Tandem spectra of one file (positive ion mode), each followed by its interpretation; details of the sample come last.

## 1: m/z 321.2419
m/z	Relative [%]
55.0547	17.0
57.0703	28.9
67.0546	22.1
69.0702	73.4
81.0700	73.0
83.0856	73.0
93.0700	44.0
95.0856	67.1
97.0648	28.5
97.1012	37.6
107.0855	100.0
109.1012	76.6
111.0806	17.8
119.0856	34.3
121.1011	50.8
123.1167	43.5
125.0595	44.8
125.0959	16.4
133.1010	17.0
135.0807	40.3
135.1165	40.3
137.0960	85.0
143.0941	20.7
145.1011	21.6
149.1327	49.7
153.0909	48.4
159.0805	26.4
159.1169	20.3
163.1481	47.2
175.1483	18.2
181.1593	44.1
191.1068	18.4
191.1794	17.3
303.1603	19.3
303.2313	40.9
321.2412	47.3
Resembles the [M+H]+ spectrum of FA 18:4 (m/z 277.2162); the precursor differs by +C2H4O. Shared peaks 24, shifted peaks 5. Likely C20H32O3, observed as [M+H]+. The formula is firmer than the structure. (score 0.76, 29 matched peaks). Elutes at 4.6 min.
Fragment ions: 321.2412 C20H33O3+ precursor | 303.2313 C20H31O2+ (H2O lost) | 175.1483 C13H19+ (C7H14O3 lost) | 163.1481 C12H19+ (C8H14O3 lost) | 159.1169 C12H15+ (C8H18O3 lost) | 153.0909 C9H13O2+ (C11H20O lost) | 149.1327 C11H17+ (C9H16O3 lost) | 145.1011 C11H13+ (C9H20O3 lost) | 137.0960 C9H13O+ (C11H20O2 lost) | 135.1165 C10H15+ (C10H18O3 lost) | 135.0807 C9H11O+ (C11H22O2 lost) | 133.1010 C10H13+ (C10H20O3 lost) | 125.0959 C8H13O+ (C12H20O2 lost) | 125.0595 C7H9O2+ (C13H24O lost) | 123.1167 C9H15+ (C11H18O3 lost) | 121.1011 C9H13+ | 119.0856 C9H11+ | 111.0806 C7H11O+ | 109.1012 C8H13+ | 107.0855 C8H11+ | 97.1012 C7H13+ | 95.0856 C7H11+ | 93.0700 C7H9+ | 83.0856 C6H11+ | 81.0700 C6H9+ | 69.0702 C5H9+ | 67.0546 C5H7+ | 57.0703 C4H9+ | 55.0547 C4H7+

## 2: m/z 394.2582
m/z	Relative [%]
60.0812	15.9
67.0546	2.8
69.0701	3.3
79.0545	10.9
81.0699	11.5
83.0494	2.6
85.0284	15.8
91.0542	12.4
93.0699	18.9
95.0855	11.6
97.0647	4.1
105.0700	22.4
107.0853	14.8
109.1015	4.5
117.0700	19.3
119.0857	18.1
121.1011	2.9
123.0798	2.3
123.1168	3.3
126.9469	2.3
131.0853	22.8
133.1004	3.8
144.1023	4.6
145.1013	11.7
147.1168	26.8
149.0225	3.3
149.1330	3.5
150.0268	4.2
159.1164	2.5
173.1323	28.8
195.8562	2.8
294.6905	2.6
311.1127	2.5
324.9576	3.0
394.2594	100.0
Level 3: CAR 15:4;O | C22H35NO5 | [M+H]+. Only the carbons, unsaturation and extra oxygens of the chain are known. Elutes at 4.7 min.
Fragment ions: 394.2594 C22H36NO5+ precursor | 173.1323 C13H17+ | 159.1164 C12H15+ | 149.1330 C11H17+ | 149.0225 C8H5O3+ | 147.1168 C11H15+ | 145.1013 C11H13+ | 144.1023 C7H14NO2+ | 133.1004 C10H13+ | 131.0853 C10H11+ | 123.1168 C9H15+ | 123.0798 C8H11O+ | 121.1011 C9H13+ | 119.0857 C9H11+ | 117.0700 C9H9+ | 109.1015 C8H13+ | 107.0853 C8H11+ | 105.0700 C8H9+ | 97.0647 C6H9O+ | 95.0855 C7H11+ | 93.0699 C7H9+ | 91.0542 C7H7+ | 85.0284 C4H5O2+ | 83.0494 C5H7O+ | 81.0699 C6H9+ | 79.0545 C6H7+ | 69.0701 C5H9+ | 67.0546 C5H7+ | 60.0812 C3H10N+

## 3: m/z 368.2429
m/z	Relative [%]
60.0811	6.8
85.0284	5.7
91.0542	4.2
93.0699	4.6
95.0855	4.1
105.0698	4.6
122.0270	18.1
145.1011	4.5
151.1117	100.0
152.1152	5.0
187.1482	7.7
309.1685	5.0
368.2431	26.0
Ion formula C20H34NO5+; adduct and structure open. (p = 0.98). Elutes at 4.7 min.
Fragment ions: 368.2431 C20H34NO5+ precursor | 309.1685 C17H25O5+ (C3H9N lost) | 187.1482 C14H19+ (C6H15NO5 lost) | 151.1117 C10H15O+ | 145.1011 C11H13+ | 105.0698 C8H9+ | 95.0855 C7H11+ | 93.0699 C7H9+ | 91.0542 C7H7+ | 85.0284 C4H5O2+ | 60.0811 C3H10N+

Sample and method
Organism or sample type: Homo sapiens
Mass spectrometer: Q Exactive
This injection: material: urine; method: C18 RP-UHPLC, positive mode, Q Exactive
Project: IIN - Seed Urine Data
